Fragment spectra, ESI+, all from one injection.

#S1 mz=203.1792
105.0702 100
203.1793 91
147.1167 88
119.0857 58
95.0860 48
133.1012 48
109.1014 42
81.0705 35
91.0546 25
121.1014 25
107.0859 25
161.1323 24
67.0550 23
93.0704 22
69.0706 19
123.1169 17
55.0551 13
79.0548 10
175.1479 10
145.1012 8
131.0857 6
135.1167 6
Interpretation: The ion is C15H23+. (p = 1.00). Collision energy 27.5.
Peak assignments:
- 55.0551 = C4H7+ (C11H16 lost)
- 67.0550 = C5H7+ (C10H16 lost)
- 69.0706 = C5H9+ (C10H14 lost)
- 79.0548 = C6H7+ (C9H16 lost)
- 81.0705 = C6H9+ (C9H14 lost)
- 91.0546 = C7H7+ (C8H16 lost)
- 93.0704 = C7H9+ (C8H14 lost)
- 95.0860 = C7H11+ (C8H12 lost)
- 105.0702 = C8H9+ (C7H14 lost)
- 107.0859 = C8H11+ (C7H12 lost)
- 109.1014 = C8H13+ (C7H10 lost)
- 119.0857 = C9H11+ (C6H12 lost)
- 121.1014 = C9H13+ (C6H10 lost)
- 123.1169 = C9H15+ (C6H8 lost)
- 131.0857 = C10H11+ (C5H12 lost)
- 133.1012 = C10H13+ (C5H10 lost)
- 135.1167 = C10H15+ (C5H8 lost)
- 145.1012 = C11H13+ (C4H10 lost)
- 147.1167 = C11H15+ (C4H8 lost)
- 161.1323 = C12H17+ (C3H6 lost)
- 175.1479 = C13H19+ (C2H4 lost)
- 203.1793 = precursor

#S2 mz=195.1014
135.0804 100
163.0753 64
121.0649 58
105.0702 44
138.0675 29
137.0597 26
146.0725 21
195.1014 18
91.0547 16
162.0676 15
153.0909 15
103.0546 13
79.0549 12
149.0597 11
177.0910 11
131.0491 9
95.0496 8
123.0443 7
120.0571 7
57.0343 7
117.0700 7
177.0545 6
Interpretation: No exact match. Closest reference: 1-acetyl-2,4-dimethoxybenzene, COc1ccc(C(C)=O)c(OC)c1 ([M+H]+ 181.0859), shifted by +14.0157 (+CH2). (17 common, 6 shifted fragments) Likely C11H14O3, observed as [M+H]+. Likely change: one more CH2 (methylated form or homolog). The scaffold is a hypothesis. Collision energy 27.5.
Peak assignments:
- 57.0343 = C3H5O+ (C8H10O2 lost)
- 79.0549 = C6H7+ (C5H8O3 lost)
- 91.0547 = C7H7+ (C4H8O3 lost)
- 95.0496 = C6H7O+ (C5H8O2 lost)
- 103.0546 = C8H7+ (C3H8O3 lost)
- 105.0702 = C8H9+ (C3H6O3 lost)
- 117.0700 = C9H9+ (C2H6O3 lost)
- 121.0649 = C8H9O+ (C3H6O2 lost)
- 123.0443 = C7H7O2+ (C4H8O lost)
- 131.0491 = C9H7O+ (C2H8O2 lost)
- 135.0804 = C9H11O+ (C2H4O2 lost)
- 137.0597 = C8H9O2+ (C3H6O lost)
- 138.0675 = C8H10O2+•
- 146.0725 = C10H10O+•
- 153.0909 = C9H13O2+ (C2H2O lost)
- 162.0676 = C10H10O2+•
- 163.0753 = C10H11O2+ (CH4O lost)
- 177.0910 = C11H13O2+ (H2O lost)
- 195.1014 = precursor

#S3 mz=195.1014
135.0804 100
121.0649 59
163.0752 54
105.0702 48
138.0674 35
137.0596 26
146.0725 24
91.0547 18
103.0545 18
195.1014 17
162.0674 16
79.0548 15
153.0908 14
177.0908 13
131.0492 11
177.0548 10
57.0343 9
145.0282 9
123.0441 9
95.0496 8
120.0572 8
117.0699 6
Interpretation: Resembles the [M+H]+ spectrum of 1-acetyl-2,4-dimethoxybenzene (COc1ccc(C(C)=O)c(OC)c1, m/z 181.0859); the precursor differs by +CH2. 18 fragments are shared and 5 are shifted. Ion C11H15O3+, neutral C11H14O3. The link is tentative. Collision energy 27.5.
Peak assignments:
- 57.0343 = C3H5O+ (C8H10O2 lost)
- 79.0548 = C6H7+ (C5H8O3 lost)
- 91.0547 = C7H7+ (C4H8O3 lost)
- 95.0496 = C6H7O+ (C5H8O2 lost)
- 103.0545 = C8H7+ (C3H8O3 lost)
- 105.0702 = C8H9+ (C3H6O3 lost)
- 117.0699 = C9H9+ (C2H6O3 lost)
- 121.0649 = C8H9O+ (C3H6O2 lost)
- 123.0441 = C7H7O2+ (C4H8O lost)
- 131.0492 = C9H7O+ (C2H8O2 lost)
- 135.0804 = C9H11O+ (C2H4O2 lost)
- 137.0596 = C8H9O2+ (C3H6O lost)
- 138.0674 = C8H10O2+•
- 146.0725 = C10H10O+•
- 153.0908 = C9H13O2+ (C2H2O lost)
- 162.0674 = C10H10O2+•
- 163.0752 = C10H11O2+ (CH4O lost)
- 177.0908 = C11H13O2+ (H2O lost)
- 195.1014 = precursor

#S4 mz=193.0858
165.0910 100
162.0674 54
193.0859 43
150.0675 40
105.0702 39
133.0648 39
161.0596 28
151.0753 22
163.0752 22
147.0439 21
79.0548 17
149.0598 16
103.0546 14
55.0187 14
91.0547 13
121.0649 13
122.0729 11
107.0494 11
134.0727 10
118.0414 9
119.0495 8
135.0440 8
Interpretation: Level 3: related to the [M+H-H2O]+ ion of 3,4-Dimethoxycinnamic acid, COc1ccc(C=CC(=O)O)cc1OC, with +H2 (+2.0157 Da). (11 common, 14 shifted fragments) That gives C11H13O3+. The formula is firmer than the structure. Collision energy 27.5.
Peak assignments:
- 79.0548 = C6H7+ (C5H6O3 lost)
- 91.0547 = C7H7+ (C4H6O3 lost)
- 103.0546 = C8H7+ (C3H6O3 lost)
- 105.0702 = C8H9+ (C3H4O3 lost)
- 107.0494 = C7H7O+ (C4H6O2 lost)
- 119.0495 = C8H7O+ (C3H6O2 lost)
- 121.0649 = C8H9O+ (C3H4O2 lost)
- 122.0729 = C8H10O+•
- 133.0648 = C9H9O+ (C2H4O2 lost)
- 134.0727 = C9H10O+•
- 135.0440 = C8H7O2+ (C3H6O lost)
- 147.0439 = C9H7O2+ (C2H6O lost)
- 149.0598 = C9H9O2+ (C2H4O lost)
- 150.0675 = C9H10O2+•
- 161.0596 = C10H9O2+ (CH4O lost)
- 162.0674 = C10H10O2+•
- 163.0752 = C10H11O2+ (CH2O lost)
- 165.0910 = C10H13O2+ (CO lost)
- 193.0859 = precursor

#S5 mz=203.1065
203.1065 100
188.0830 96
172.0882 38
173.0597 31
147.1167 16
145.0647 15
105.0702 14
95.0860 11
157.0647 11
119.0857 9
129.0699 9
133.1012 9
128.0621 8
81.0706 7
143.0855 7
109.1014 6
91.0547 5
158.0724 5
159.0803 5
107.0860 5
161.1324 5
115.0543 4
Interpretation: The ion is C13H15O2+. (p = 0.99). Collision energy 27.5.
Peak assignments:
- 81.0706 = C6H9+ (C7H6O2 lost)
- 91.0547 = C7H7+ (C6H8O2 lost)
- 95.0860 = C7H11+ (C6H4O2 lost)
- 105.0702 = C8H9+ (C5H6O2 lost)
- 107.0860 = C8H11+ (C5H4O2 lost)
- 115.0543 = C9H7+ (C4H8O2 lost)
- 119.0857 = C9H11+ (C4H4O2 lost)
- 129.0699 = C10H9+ (C3H6O2 lost)
- 133.1012 = C10H13+ (C3H2O2 lost)
- 143.0855 = C11H11+ (C2H4O2 lost)
- 145.0647 = C10H9O+ (C3H6O lost)
- 147.1167 = C11H15+ (C2O2 lost)
- 157.0647 = C11H9O+ (C2H6O lost)
- 159.0803 = C11H11O+ (C2H4O lost)
- 172.0882 = C12H12O+•
- 173.0597 = C11H9O2+ (C2H6 lost)
- 188.0830 = C12H12O2+•
- 203.1065 = precursor

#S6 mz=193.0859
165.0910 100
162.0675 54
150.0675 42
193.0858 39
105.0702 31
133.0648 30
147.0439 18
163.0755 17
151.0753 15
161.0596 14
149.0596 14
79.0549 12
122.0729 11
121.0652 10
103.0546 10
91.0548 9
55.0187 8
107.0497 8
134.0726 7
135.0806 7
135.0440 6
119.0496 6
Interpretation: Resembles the [M+H-H2O]+ spectrum of 3,4-Dimethoxycinnamic acid (COc1ccc(C=CC(=O)O)cc1OC, m/z 191.0703); the precursor differs by +H2. (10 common, 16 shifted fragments) That gives C11H13O3+. Probably two more hydrogens (a reduced form); the site is not known. The formula is firmer than the structure. Collision energy 27.5.
Peak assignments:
- 79.0549 = C6H7+ (C5H6O3 lost)
- 91.0548 = C7H7+ (C4H6O3 lost)
- 103.0546 = C8H7+ (C3H6O3 lost)
- 105.0702 = C8H9+ (C3H4O3 lost)
- 107.0497 = C7H7O+ (C4H6O2 lost)
- 119.0496 = C8H7O+ (C3H6O2 lost)
- 121.0652 = C8H9O+ (C3H4O2 lost)
- 122.0729 = C8H10O+•
- 133.0648 = C9H9O+ (C2H4O2 lost)
- 135.0440 = C8H7O2+ (C3H6O lost)
- 135.0806 = C9H11O+ (C2H2O2 lost)
- 147.0439 = C9H7O2+ (C2H6O lost)
- 149.0596 = C9H9O2+ (C2H4O lost)
- 150.0675 = C9H10O2+•
- 161.0596 = C10H9O2+ (CH4O lost)
- 162.0675 = C10H10O2+•
- 163.0755 = C10H11O2+ (CH2O lost)
- 165.0910 = C10H13O2+ (CO lost)
- 193.0858 = precursor

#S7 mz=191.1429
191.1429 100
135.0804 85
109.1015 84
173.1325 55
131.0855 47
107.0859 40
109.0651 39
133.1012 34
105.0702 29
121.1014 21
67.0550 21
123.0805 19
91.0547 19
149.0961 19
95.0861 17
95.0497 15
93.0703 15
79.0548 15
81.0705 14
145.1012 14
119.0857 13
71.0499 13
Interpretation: The ion is C13H19O+. (p = 1.00). Collision energy 27.5.
Peak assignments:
- 67.0550 = C5H7+ (C8H12O lost)
- 71.0499 = C4H7O+ (C9H12 lost)
- 79.0548 = C6H7+ (C7H12O lost)
- 81.0705 = C6H9+ (C7H10O lost)
- 91.0547 = C7H7+ (C6H12O lost)
- 93.0703 = C7H9+ (C6H10O lost)
- 95.0497 = C6H7O+ (C7H12 lost)
- 95.0861 = C7H11+ (C6H8O lost)
- 105.0702 = C8H9+ (C5H10O lost)
- 107.0859 = C8H11+ (C5H8O lost)
- 109.0651 = C7H9O+ (C6H10 lost)
- 109.1015 = C8H13+ (C5H6O lost)
- 119.0857 = C9H11+ (C4H8O lost)
- 121.1014 = C9H13+ (C4H6O lost)
- 123.0805 = C8H11O+ (C5H8 lost)
- 131.0855 = C10H11+ (C3H8O lost)
- 133.1012 = C10H13+ (C3H6O lost)
- 135.0804 = C9H11O+ (C4H8 lost)
- 145.1012 = C11H13+ (C2H6O lost)
- 149.0961 = C10H13O+ (C3H6 lost)
- 173.1325 = C13H17+ (H2O lost)
- 191.1429 = precursor
Structure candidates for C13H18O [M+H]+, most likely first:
- 4-(2,6,6-trimethylcyclohex-2-en-1-ylidene)but-3-en-2-one, CC(=O)C=C=C1C(C)=CCCC1(C)C 0.23
- 4-(6,6-dimethyl-2-bicyclo[3.1.1]hept-2-enyl)but-3-en-2-one, CC(=O)C=CC1=CCC2CC1C2(C)C 0.08
- other 0.69

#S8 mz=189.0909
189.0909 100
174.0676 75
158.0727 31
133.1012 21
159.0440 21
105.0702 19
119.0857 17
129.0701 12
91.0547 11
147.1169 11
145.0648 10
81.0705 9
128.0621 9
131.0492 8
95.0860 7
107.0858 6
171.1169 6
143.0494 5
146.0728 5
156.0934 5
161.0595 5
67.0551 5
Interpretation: The ion is C12H13O2+. (p = 1.00). Collision energy 27.5.
Peak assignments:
- 67.0551 = C5H7+ (C7H6O2 lost)
- 81.0705 = C6H9+ (C6H4O2 lost)
- 91.0547 = C7H7+ (C5H6O2 lost)
- 105.0702 = C8H9+ (C4H4O2 lost)
- 107.0858 = C8H11+ (C4H2O2 lost)
- 119.0857 = C9H11+ (C3H2O2 lost)
- 128.0621 = C10H8+•
- 129.0701 = C10H9+ (C2H4O2 lost)
- 131.0492 = C9H7O+ (C3H6O lost)
- 133.1012 = C10H13+ (C2O2 lost)
- 143.0494 = C10H7O+ (C2H6O lost)
- 145.0648 = C10H9O+ (C2H4O lost)
- 158.0727 = C11H10O+•
- 159.0440 = C10H7O2+ (C2H6 lost)
- 161.0595 = C10H9O2+ (C2H4 lost)
- 174.0676 = C11H10O2+•
- 189.0909 = precursor

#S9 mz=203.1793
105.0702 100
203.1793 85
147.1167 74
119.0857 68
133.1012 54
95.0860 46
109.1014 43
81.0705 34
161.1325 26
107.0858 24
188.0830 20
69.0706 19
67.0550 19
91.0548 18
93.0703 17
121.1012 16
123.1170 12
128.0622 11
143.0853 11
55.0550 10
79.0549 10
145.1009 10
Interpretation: The ion is C15H23+. (p = 1.00). Collision energy 27.5.
Peak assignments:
- 55.0550 = C4H7+ (C11H16 lost)
- 67.0550 = C5H7+ (C10H16 lost)
- 69.0706 = C5H9+ (C10H14 lost)
- 79.0549 = C6H7+ (C9H16 lost)
- 81.0705 = C6H9+ (C9H14 lost)
- 91.0548 = C7H7+ (C8H16 lost)
- 93.0703 = C7H9+ (C8H14 lost)
- 95.0860 = C7H11+ (C8H12 lost)
- 105.0702 = C8H9+ (C7H14 lost)
- 107.0858 = C8H11+ (C7H12 lost)
- 109.1014 = C8H13+ (C7H10 lost)
- 119.0857 = C9H11+ (C6H12 lost)
- 121.1012 = C9H13+ (C6H10 lost)
- 123.1170 = C9H15+ (C6H8 lost)
- 133.1012 = C10H13+ (C5H10 lost)
- 145.1009 = C11H13+ (C4H10 lost)
- 147.1167 = C11H15+ (C4H8 lost)
- 161.1325 = C12H17+ (C3H6 lost)
- 203.1793 = precursor

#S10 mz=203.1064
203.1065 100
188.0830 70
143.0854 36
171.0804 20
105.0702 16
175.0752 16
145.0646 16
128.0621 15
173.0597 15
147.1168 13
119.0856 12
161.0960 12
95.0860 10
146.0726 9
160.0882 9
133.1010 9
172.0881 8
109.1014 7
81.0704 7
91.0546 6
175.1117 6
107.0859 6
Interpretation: The ion is C13H15O2+. (p = 0.99). Collision energy 27.5.
Peak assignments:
- 81.0704 = C6H9+ (C7H6O2 lost)
- 91.0546 = C7H7+ (C6H8O2 lost)
- 95.0860 = C7H11+ (C6H4O2 lost)
- 105.0702 = C8H9+ (C5H6O2 lost)
- 107.0859 = C8H11+ (C5H4O2 lost)
- 119.0856 = C9H11+ (C4H4O2 lost)
- 128.0621 = C10H8+•
- 133.1010 = C10H13+ (C3H2O2 lost)
- 143.0854 = C11H11+ (C2H4O2 lost)
- 145.0646 = C10H9O+ (C3H6O lost)
- 146.0726 = C10H10O+•
- 147.1168 = C11H15+ (C2O2 lost)
- 160.0882 = C11H12O+•
- 161.0960 = C11H13O+ (C2H2O lost)
- 171.0804 = C12H11O+ (CH4O lost)
- 172.0881 = C12H12O+•
- 173.0597 = C11H9O2+ (C2H6 lost)
- 175.0752 = C11H11O2+ (C2H4 lost)
- 175.1117 = C12H15O+ (CO lost)
- 188.0830 = C12H12O2+•
- 203.1065 = precursor

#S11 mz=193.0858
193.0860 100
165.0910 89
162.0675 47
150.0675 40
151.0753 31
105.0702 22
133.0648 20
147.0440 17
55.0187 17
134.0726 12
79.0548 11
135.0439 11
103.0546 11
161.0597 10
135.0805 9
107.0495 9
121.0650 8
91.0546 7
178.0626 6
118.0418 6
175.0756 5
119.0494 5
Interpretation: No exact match. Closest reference: 3,4-Dimethoxycinnamic acid, COc1ccc(C=CC(=O)O)cc1OC ([M+H-H2O]+ 191.0703), shifted by +2.0157 (+H2). 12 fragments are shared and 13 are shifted. Ion formula C11H13O3+. Likely change: two more hydrogens (a reduced form). Treat the relationship as a lead only. Collision energy 27.5.
Peak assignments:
- 79.0548 = C6H7+ (C5H6O3 lost)
- 91.0546 = C7H7+ (C4H6O3 lost)
- 103.0546 = C8H7+ (C3H6O3 lost)
- 105.0702 = C8H9+ (C3H4O3 lost)
- 107.0495 = C7H7O+ (C4H6O2 lost)
- 119.0494 = C8H7O+ (C3H6O2 lost)
- 121.0650 = C8H9O+ (C3H4O2 lost)
- 133.0648 = C9H9O+ (C2H4O2 lost)
- 134.0726 = C9H10O+•
- 135.0439 = C8H7O2+ (C3H6O lost)
- 135.0805 = C9H11O+ (C2H2O2 lost)
- 147.0440 = C9H7O2+ (C2H6O lost)
- 150.0675 = C9H10O2+•
- 161.0597 = C10H9O2+ (CH4O lost)
- 162.0675 = C10H10O2+•
- 165.0910 = C10H13O2+ (CO lost)
- 193.0860 = precursor

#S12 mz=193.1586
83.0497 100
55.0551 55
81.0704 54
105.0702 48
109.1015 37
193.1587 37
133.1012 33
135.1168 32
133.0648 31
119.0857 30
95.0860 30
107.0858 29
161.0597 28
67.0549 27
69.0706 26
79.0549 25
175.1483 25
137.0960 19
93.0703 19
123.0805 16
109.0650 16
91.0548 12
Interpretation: The ion is C13H21O+. (p = 1.00). Collision energy 27.5.
Peak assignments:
- 55.0551 = C4H7+ (C9H14O lost)
- 67.0549 = C5H7+ (C8H14O lost)
- 69.0706 = C5H9+ (C8H12O lost)
- 79.0549 = C6H7+ (C7H14O lost)
- 81.0704 = C6H9+ (C7H12O lost)
- 83.0497 = C5H7O+ (C8H14 lost)
- 91.0548 = C7H7+ (C6H14O lost)
- 93.0703 = C7H9+ (C6H12O lost)
- 95.0860 = C7H11+ (C6H10O lost)
- 105.0702 = C8H9+ (C5H12O lost)
- 107.0858 = C8H11+ (C5H10O lost)
- 109.0650 = C7H9O+ (C6H12 lost)
- 109.1015 = C8H13+ (C5H8O lost)
- 119.0857 = C9H11+ (C4H10O lost)
- 123.0805 = C8H11O+ (C5H10 lost)
- 133.1012 = C10H13+ (C3H8O lost)
- 135.1168 = C10H15+ (C3H6O lost)
- 137.0960 = C9H13O+ (C4H8 lost)
- 175.1483 = C13H19+ (H2O lost)
- 193.1587 = precursor
Structure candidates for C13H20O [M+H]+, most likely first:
- pseudoionone, CC(=O)C=CC=C(C)CCC=C(C)C 0.17
- Ionone, CC(=O)C=CC1C(C)=CCCC1(C)C 0.09
- 8-methyl-5-propan-2-ylnona-3,6,8-trien-2-one, C=C(C)C=CC(C=CC(C)=O)C(C)C 0.03
- other 0.71

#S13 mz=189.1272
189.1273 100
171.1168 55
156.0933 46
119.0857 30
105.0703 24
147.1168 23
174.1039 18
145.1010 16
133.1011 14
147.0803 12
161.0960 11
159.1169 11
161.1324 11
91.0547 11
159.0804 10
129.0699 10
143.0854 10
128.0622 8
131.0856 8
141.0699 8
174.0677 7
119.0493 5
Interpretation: The ion is C13H17O+. (p = 1.00). Collision energy 27.5.
Peak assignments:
- 91.0547 = C7H7+ (C6H10O lost)
- 105.0703 = C8H9+ (C5H8O lost)
- 119.0493 = C8H7O+ (C5H10 lost)
- 119.0857 = C9H11+ (C4H6O lost)
- 128.0622 = C10H8+•
- 129.0699 = C10H9+ (C3H8O lost)
- 131.0856 = C10H11+ (C3H6O lost)
- 133.1011 = C10H13+ (C3H4O lost)
- 141.0699 = C11H9+ (C2H8O lost)
- 143.0854 = C11H11+ (C2H6O lost)
- 145.1010 = C11H13+ (C2H4O lost)
- 147.0803 = C10H11O+ (C3H6 lost)
- 147.1168 = C11H15+ (C2H2O lost)
- 156.0933 = C12H12+•
- 159.0804 = C11H11O+ (C2H6 lost)
- 159.1169 = C12H15+ (CH2O lost)
- 161.0960 = C11H13O+ (C2H4 lost)
- 161.1324 = C12H17+ (CO lost)
- 171.1168 = C13H15+ (H2O lost)
- 174.1039 = C12H14O+•
- 189.1273 = precursor

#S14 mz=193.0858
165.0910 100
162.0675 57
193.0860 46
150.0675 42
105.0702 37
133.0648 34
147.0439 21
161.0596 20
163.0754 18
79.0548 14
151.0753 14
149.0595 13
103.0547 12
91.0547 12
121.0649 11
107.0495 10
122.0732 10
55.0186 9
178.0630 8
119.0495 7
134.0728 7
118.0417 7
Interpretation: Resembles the [M+H-H2O]+ spectrum of 3,4-Dimethoxycinnamic acid (COc1ccc(C=CC(=O)O)cc1OC, m/z 191.0703); the precursor differs by +H2. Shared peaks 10, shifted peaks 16. That gives C11H13O3+. Reads as two more hydrogens (a reduced form). Treat the relationship as a lead only. Collision energy 27.5.
Peak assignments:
- 79.0548 = C6H7+ (C5H6O3 lost)
- 91.0547 = C7H7+ (C4H6O3 lost)
- 103.0547 = C8H7+ (C3H6O3 lost)
- 105.0702 = C8H9+ (C3H4O3 lost)
- 107.0495 = C7H7O+ (C4H6O2 lost)
- 119.0495 = C8H7O+ (C3H6O2 lost)
- 121.0649 = C8H9O+ (C3H4O2 lost)
- 133.0648 = C9H9O+ (C2H4O2 lost)
- 147.0439 = C9H7O2+ (C2H6O lost)
- 149.0595 = C9H9O2+ (C2H4O lost)
- 150.0675 = C9H10O2+•
- 161.0596 = C10H9O2+ (CH4O lost)
- 162.0675 = C10H10O2+•
- 163.0754 = C10H11O2+ (CH2O lost)
- 165.0910 = C10H13O2+ (CO lost)
- 193.0860 = precursor

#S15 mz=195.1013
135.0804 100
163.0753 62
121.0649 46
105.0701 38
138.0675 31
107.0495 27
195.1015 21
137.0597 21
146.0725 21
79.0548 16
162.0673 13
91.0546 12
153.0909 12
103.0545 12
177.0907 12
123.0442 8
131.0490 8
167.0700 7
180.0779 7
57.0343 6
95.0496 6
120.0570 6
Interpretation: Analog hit: 1-acetyl-2,4-dimethoxybenzene | COc1ccc(C(C)=O)c(OC)c1 | [M+H]+ | delta +14.0157 | +CH2. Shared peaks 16, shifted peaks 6. That gives C11H14O3 ([M+H]+). Treat the relationship as a lead only. Collision energy 27.5.
Peak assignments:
- 57.0343 = C3H5O+ (C8H10O2 lost)
- 79.0548 = C6H7+ (C5H8O3 lost)
- 91.0546 = C7H7+ (C4H8O3 lost)
- 95.0496 = C6H7O+ (C5H8O2 lost)
- 103.0545 = C8H7+ (C3H8O3 lost)
- 105.0701 = C8H9+ (C3H6O3 lost)
- 107.0495 = C7H7O+ (C4H8O2 lost)
- 121.0649 = C8H9O+ (C3H6O2 lost)
- 123.0442 = C7H7O2+ (C4H8O lost)
- 131.0490 = C9H7O+ (C2H8O2 lost)
- 135.0804 = C9H11O+ (C2H4O2 lost)
- 137.0597 = C8H9O2+ (C3H6O lost)
- 138.0675 = C8H10O2+•
- 146.0725 = C10H10O+•
- 153.0909 = C9H13O2+ (C2H2O lost)
- 162.0673 = C10H10O2+•
- 163.0753 = C10H11O2+ (CH4O lost)
- 177.0907 = C11H13O2+ (H2O lost)
- 195.1015 = precursor

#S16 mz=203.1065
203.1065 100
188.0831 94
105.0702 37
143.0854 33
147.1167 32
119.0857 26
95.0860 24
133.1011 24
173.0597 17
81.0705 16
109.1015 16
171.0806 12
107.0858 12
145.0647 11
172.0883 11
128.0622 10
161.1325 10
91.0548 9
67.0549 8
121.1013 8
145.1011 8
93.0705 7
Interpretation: The ion is C13H15O2+. (p = 0.99). Collision energy 27.5.
Peak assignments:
- 67.0549 = C5H7+ (C8H8O2 lost)
- 81.0705 = C6H9+ (C7H6O2 lost)
- 91.0548 = C7H7+ (C6H8O2 lost)
- 93.0705 = C7H9+ (C6H6O2 lost)
- 95.0860 = C7H11+ (C6H4O2 lost)
- 105.0702 = C8H9+ (C5H6O2 lost)
- 107.0858 = C8H11+ (C5H4O2 lost)
- 119.0857 = C9H11+ (C4H4O2 lost)
- 121.1013 = C9H13+ (C4H2O2 lost)
- 128.0622 = C10H8+•
- 133.1011 = C10H13+ (C3H2O2 lost)
- 143.0854 = C11H11+ (C2H4O2 lost)
- 145.0647 = C10H9O+ (C3H6O lost)
- 145.1011 = C11H13+ (C2H2O2 lost)
- 147.1167 = C11H15+ (C2O2 lost)
- 171.0806 = C12H11O+ (CH4O lost)
- 172.0883 = C12H12O+•
- 173.0597 = C11H9O2+ (C2H6 lost)
- 188.0831 = C12H12O2+•
- 203.1065 = precursor

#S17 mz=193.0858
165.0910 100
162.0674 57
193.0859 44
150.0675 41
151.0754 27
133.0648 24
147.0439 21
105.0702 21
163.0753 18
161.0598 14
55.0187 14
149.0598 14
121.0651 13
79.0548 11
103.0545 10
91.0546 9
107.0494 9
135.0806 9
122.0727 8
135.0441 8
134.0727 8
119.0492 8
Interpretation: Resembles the [M+H-H2O]+ spectrum of 3,4-Dimethoxycinnamic acid (COc1ccc(C=CC(=O)O)cc1OC, m/z 191.0703); the precursor differs by +H2. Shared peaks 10, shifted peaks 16. Ion formula C11H13O3+. Most simply two more hydrogens (a reduced form), position undetermined. The formula is firmer than the structure. Collision energy 27.5.
Peak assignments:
- 79.0548 = C6H7+ (C5H6O3 lost)
- 91.0546 = C7H7+ (C4H6O3 lost)
- 103.0545 = C8H7+ (C3H6O3 lost)
- 105.0702 = C8H9+ (C3H4O3 lost)
- 107.0494 = C7H7O+ (C4H6O2 lost)
- 119.0492 = C8H7O+ (C3H6O2 lost)
- 121.0651 = C8H9O+ (C3H4O2 lost)
- 133.0648 = C9H9O+ (C2H4O2 lost)
- 135.0441 = C8H7O2+ (C3H6O lost)
- 135.0806 = C9H11O+ (C2H2O2 lost)
- 147.0439 = C9H7O2+ (C2H6O lost)
- 149.0598 = C9H9O2+ (C2H4O lost)
- 150.0675 = C9H10O2+•
- 161.0598 = C10H9O2+ (CH4O lost)
- 162.0674 = C10H10O2+•
- 163.0753 = C10H11O2+ (CH2O lost)
- 165.0910 = C10H13O2+ (CO lost)
- 193.0859 = precursor

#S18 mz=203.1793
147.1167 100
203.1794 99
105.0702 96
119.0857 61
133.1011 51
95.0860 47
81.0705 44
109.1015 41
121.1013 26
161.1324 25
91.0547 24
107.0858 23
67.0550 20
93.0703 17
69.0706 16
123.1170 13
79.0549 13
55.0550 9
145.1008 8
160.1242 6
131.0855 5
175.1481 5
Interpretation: The ion is C15H23+. (p = 1.00). Collision energy 27.5.
Peak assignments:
- 55.0550 = C4H7+ (C11H16 lost)
- 67.0550 = C5H7+ (C10H16 lost)
- 69.0706 = C5H9+ (C10H14 lost)
- 79.0549 = C6H7+ (C9H16 lost)
- 81.0705 = C6H9+ (C9H14 lost)
- 91.0547 = C7H7+ (C8H16 lost)
- 93.0703 = C7H9+ (C8H14 lost)
- 95.0860 = C7H11+ (C8H12 lost)
- 105.0702 = C8H9+ (C7H14 lost)
- 107.0858 = C8H11+ (C7H12 lost)
- 109.1015 = C8H13+ (C7H10 lost)
- 119.0857 = C9H11+ (C6H12 lost)
- 121.1013 = C9H13+ (C6H10 lost)
- 123.1170 = C9H15+ (C6H8 lost)
- 131.0855 = C10H11+ (C5H12 lost)
- 133.1011 = C10H13+ (C5H10 lost)
- 145.1008 = C11H13+ (C4H10 lost)
- 147.1167 = C11H15+ (C4H8 lost)
- 161.1324 = C12H17+ (C3H6 lost)
- 175.1481 = C13H19+ (C2H4 lost)
- 203.1794 = precursor

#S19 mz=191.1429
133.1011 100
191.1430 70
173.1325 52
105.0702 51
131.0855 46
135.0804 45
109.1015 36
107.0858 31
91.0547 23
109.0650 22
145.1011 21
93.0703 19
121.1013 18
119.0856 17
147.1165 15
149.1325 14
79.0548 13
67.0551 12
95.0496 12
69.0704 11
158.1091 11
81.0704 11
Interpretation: The ion is C13H19O+. (p = 1.00). Collision energy 27.5.
Peak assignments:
- 67.0551 = C5H7+ (C8H12O lost)
- 69.0704 = C5H9+ (C8H10O lost)
- 79.0548 = C6H7+ (C7H12O lost)
- 81.0704 = C6H9+ (C7H10O lost)
- 91.0547 = C7H7+ (C6H12O lost)
- 93.0703 = C7H9+ (C6H10O lost)
- 95.0496 = C6H7O+ (C7H12 lost)
- 105.0702 = C8H9+ (C5H10O lost)
- 107.0858 = C8H11+ (C5H8O lost)
- 109.0650 = C7H9O+ (C6H10 lost)
- 109.1015 = C8H13+ (C5H6O lost)
- 119.0856 = C9H11+ (C4H8O lost)
- 121.1013 = C9H13+ (C4H6O lost)
- 131.0855 = C10H11+ (C3H8O lost)
- 133.1011 = C10H13+ (C3H6O lost)
- 135.0804 = C9H11O+ (C4H8 lost)
- 145.1011 = C11H13+ (C2H6O lost)
- 147.1165 = C11H15+ (C2H4O lost)
- 149.1325 = C11H17+ (C2H2O lost)
- 158.1091 = C12H14+•
- 173.1325 = C13H17+ (H2O lost)
- 191.1430 = precursor
Structure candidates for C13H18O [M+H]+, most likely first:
- 4-(2,6,6-trimethylcyclohex-2-en-1-ylidene)but-3-en-2-one, CC(=O)C=C=C1C(C)=CCCC1(C)C 0.25
- 4-(6,6-dimethyl-2-bicyclo[3.1.1]hept-2-enyl)but-3-en-2-one, CC(=O)C=CC1=CCC2CC1C2(C)C 0.07
- 6,10-dimethylundeca-3,5,7,9-tetraen-2-one, CC(=O)C=CC=C(C)C=CC=C(C)C 0.04
- CC(=O)C=CC1=C(C)CC2C1C2(C)C 0.04
- other 0.60

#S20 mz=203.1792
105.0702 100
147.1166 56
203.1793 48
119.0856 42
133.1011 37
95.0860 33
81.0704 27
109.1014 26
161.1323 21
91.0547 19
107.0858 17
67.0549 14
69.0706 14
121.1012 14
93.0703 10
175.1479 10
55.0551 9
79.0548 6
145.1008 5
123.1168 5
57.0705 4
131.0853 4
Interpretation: The ion is C15H23+. (p = 1.00). Collision energy 27.5.
Peak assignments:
- 55.0551 = C4H7+ (C11H16 lost)
- 57.0705 = C4H9+ (C11H14 lost)
- 67.0549 = C5H7+ (C10H16 lost)
- 69.0706 = C5H9+ (C10H14 lost)
- 79.0548 = C6H7+ (C9H16 lost)
- 81.0704 = C6H9+ (C9H14 lost)
- 91.0547 = C7H7+ (C8H16 lost)
- 93.0703 = C7H9+ (C8H14 lost)
- 95.0860 = C7H11+ (C8H12 lost)
- 105.0702 = C8H9+ (C7H14 lost)
- 107.0858 = C8H11+ (C7H12 lost)
- 109.1014 = C8H13+ (C7H10 lost)
- 119.0856 = C9H11+ (C6H12 lost)
- 121.1012 = C9H13+ (C6H10 lost)
- 123.1168 = C9H15+ (C6H8 lost)
- 133.1011 = C10H13+ (C5H10 lost)
- 145.1008 = C11H13+ (C4H10 lost)
- 147.1166 = C11H15+ (C4H8 lost)
- 161.1323 = C12H17+ (C3H6 lost)
- 175.1479 = C13H19+ (C2H4 lost)
- 203.1793 = precursor

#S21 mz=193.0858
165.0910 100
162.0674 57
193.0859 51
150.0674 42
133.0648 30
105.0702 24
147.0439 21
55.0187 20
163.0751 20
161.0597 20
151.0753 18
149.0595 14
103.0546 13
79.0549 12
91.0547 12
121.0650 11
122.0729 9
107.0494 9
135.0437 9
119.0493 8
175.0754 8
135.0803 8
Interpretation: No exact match. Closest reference: 3,4-Dimethoxycinnamic acid, COc1ccc(C=CC(=O)O)cc1OC ([M+H-H2O]+ 191.0703), shifted by +2.0157 (+H2). 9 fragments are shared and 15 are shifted. Ion formula C11H13O3+. The formula is firmer than the structure. Collision energy 27.5.
Peak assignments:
- 79.0549 = C6H7+ (C5H6O3 lost)
- 91.0547 = C7H7+ (C4H6O3 lost)
- 103.0546 = C8H7+ (C3H6O3 lost)
- 105.0702 = C8H9+ (C3H4O3 lost)
- 107.0494 = C7H7O+ (C4H6O2 lost)
- 119.0493 = C8H7O+ (C3H6O2 lost)
- 121.0650 = C8H9O+ (C3H4O2 lost)
- 133.0648 = C9H9O+ (C2H4O2 lost)
- 135.0437 = C8H7O2+ (C3H6O lost)
- 135.0803 = C9H11O+ (C2H2O2 lost)
- 147.0439 = C9H7O2+ (C2H6O lost)
- 149.0595 = C9H9O2+ (C2H4O lost)
- 150.0674 = C9H10O2+•
- 161.0597 = C10H9O2+ (CH4O lost)
- 162.0674 = C10H10O2+•
- 163.0751 = C10H11O2+ (CH2O lost)
- 165.0910 = C10H13O2+ (CO lost)
- 193.0859 = precursor

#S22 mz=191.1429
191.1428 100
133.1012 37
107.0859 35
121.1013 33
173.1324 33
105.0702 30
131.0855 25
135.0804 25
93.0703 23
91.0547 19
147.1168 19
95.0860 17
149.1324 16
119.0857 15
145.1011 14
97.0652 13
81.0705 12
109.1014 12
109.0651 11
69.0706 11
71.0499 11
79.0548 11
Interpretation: The ion is C13H19O+. (p = 1.00). Collision energy 27.5.
Peak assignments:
- 69.0706 = C5H9+ (C8H10O lost)
- 71.0499 = C4H7O+ (C9H12 lost)
- 79.0548 = C6H7+ (C7H12O lost)
- 81.0705 = C6H9+ (C7H10O lost)
- 91.0547 = C7H7+ (C6H12O lost)
- 93.0703 = C7H9+ (C6H10O lost)
- 95.0860 = C7H11+ (C6H8O lost)
- 97.0652 = C6H9O+ (C7H10 lost)
- 105.0702 = C8H9+ (C5H10O lost)
- 107.0859 = C8H11+ (C5H8O lost)
- 109.0651 = C7H9O+ (C6H10 lost)
- 109.1014 = C8H13+ (C5H6O lost)
- 119.0857 = C9H11+ (C4H8O lost)
- 121.1013 = C9H13+ (C4H6O lost)
- 131.0855 = C10H11+ (C3H8O lost)
- 133.1012 = C10H13+ (C3H6O lost)
- 135.0804 = C9H11O+ (C4H8 lost)
- 145.1011 = C11H13+ (C2H6O lost)
- 147.1168 = C11H15+ (C2H4O lost)
- 149.1324 = C11H17+ (C2H2O lost)
- 173.1324 = C13H17+ (H2O lost)
- 191.1428 = precursor

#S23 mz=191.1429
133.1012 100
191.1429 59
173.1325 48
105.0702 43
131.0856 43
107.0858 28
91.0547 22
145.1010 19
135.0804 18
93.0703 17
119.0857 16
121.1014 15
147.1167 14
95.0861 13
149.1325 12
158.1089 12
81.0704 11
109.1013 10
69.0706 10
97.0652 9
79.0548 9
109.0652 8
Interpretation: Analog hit: Dihydrojasmonic Acid | CCCCCC1C(=O)CCC1CC(=O)O | [M+H-2H2O]+ | delta +14.0157 | +CH2. (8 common, 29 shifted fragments) Ion formula C13H19O+. Reads as one more CH2 (methylated form or homolog). The link is tentative. Collision energy 27.5.
Peak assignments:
- 69.0706 = C5H9+ (C8H10O lost)
- 79.0548 = C6H7+ (C7H12O lost)
- 81.0704 = C6H9+ (C7H10O lost)
- 91.0547 = C7H7+ (C6H12O lost)
- 93.0703 = C7H9+ (C6H10O lost)
- 95.0861 = C7H11+ (C6H8O lost)
- 97.0652 = C6H9O+ (C7H10 lost)
- 105.0702 = C8H9+ (C5H10O lost)
- 107.0858 = C8H11+ (C5H8O lost)
- 109.0652 = C7H9O+ (C6H10 lost)
- 109.1013 = C8H13+ (C5H6O lost)
- 119.0857 = C9H11+ (C4H8O lost)
- 121.1014 = C9H13+ (C4H6O lost)
- 131.0856 = C10H11+ (C3H8O lost)
- 133.1012 = C10H13+ (C3H6O lost)
- 135.0804 = C9H11O+ (C4H8 lost)
- 145.1010 = C11H13+ (C2H6O lost)
- 147.1167 = C11H15+ (C2H4O lost)
- 149.1325 = C11H17+ (C2H2O lost)
- 158.1089 = C12H14+•
- 173.1325 = C13H17+ (H2O lost)
- 191.1429 = precursor

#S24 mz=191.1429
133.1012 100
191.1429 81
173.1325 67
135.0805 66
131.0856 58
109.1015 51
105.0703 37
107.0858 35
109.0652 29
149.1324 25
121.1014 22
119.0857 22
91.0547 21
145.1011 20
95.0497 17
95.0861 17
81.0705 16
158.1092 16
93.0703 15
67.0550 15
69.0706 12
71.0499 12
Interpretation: The ion is C13H19O+. (p = 1.00). Collision energy 27.5.
Peak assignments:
- 67.0550 = C5H7+ (C8H12O lost)
- 69.0706 = C5H9+ (C8H10O lost)
- 71.0499 = C4H7O+ (C9H12 lost)
- 81.0705 = C6H9+ (C7H10O lost)
- 91.0547 = C7H7+ (C6H12O lost)
- 93.0703 = C7H9+ (C6H10O lost)
- 95.0497 = C6H7O+ (C7H12 lost)
- 95.0861 = C7H11+ (C6H8O lost)
- 105.0703 = C8H9+ (C5H10O lost)
- 107.0858 = C8H11+ (C5H8O lost)
- 109.0652 = C7H9O+ (C6H10 lost)
- 109.1015 = C8H13+ (C5H6O lost)
- 119.0857 = C9H11+ (C4H8O lost)
- 121.1014 = C9H13+ (C4H6O lost)
- 131.0856 = C10H11+ (C3H8O lost)
- 133.1012 = C10H13+ (C3H6O lost)
- 135.0805 = C9H11O+ (C4H8 lost)
- 145.1011 = C11H13+ (C2H6O lost)
- 149.1324 = C11H17+ (C2H2O lost)
- 158.1092 = C12H14+•
- 173.1325 = C13H17+ (H2O lost)
- 191.1429 = precursor

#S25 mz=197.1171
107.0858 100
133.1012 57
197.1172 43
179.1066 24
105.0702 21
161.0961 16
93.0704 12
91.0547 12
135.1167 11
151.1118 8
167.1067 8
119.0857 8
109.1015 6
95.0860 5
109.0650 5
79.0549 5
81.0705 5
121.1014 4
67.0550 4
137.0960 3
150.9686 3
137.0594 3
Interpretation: Formula C11H16O3, ion [M+H]+. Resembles Loliolide (CC1(C)CC(O)CC2(C)OC(=O)C=C12) but not peak for peak; possibly an isomer. Collision energy 27.5.
Peak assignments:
- 79.0549 = C6H7+ (C5H10O3 lost)
- 81.0705 = C6H9+ (C5H8O3 lost)
- 91.0547 = C7H7+ (C4H10O3 lost)
- 93.0704 = C7H9+ (C4H8O3 lost)
- 95.0860 = C7H11+ (C4H6O3 lost)
- 105.0702 = C8H9+ (C3H8O3 lost)
- 107.0858 = C8H11+ (C3H6O3 lost)
- 109.0650 = C7H9O+ (C4H8O2 lost)
- 109.1015 = C8H13+ (C3H4O3 lost)
- 119.0857 = C9H11+ (C2H6O3 lost)
- 133.1012 = C10H13+ (CH2O2 + H2O lost)
- 135.1167 = C10H15+ (CH2O3 lost)
- 137.0594 = C8H9O2+ (C3H8O lost)
- 137.0960 = C9H13O+ (C2H4O2 lost)
- 151.1118 = C10H15O+ (CH2O2 lost)
- 161.0961 = C11H13O+ (2 H2O lost)
- 179.1066 = C11H15O2+ (H2O lost)
- 197.1172 = precursor

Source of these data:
Organism listed for the study: Cinnamomum camphora
Acquired on: Q Exactive
Study: Reference metabolome of Cinnamomum camphora, several tissues, redundant spectra removed
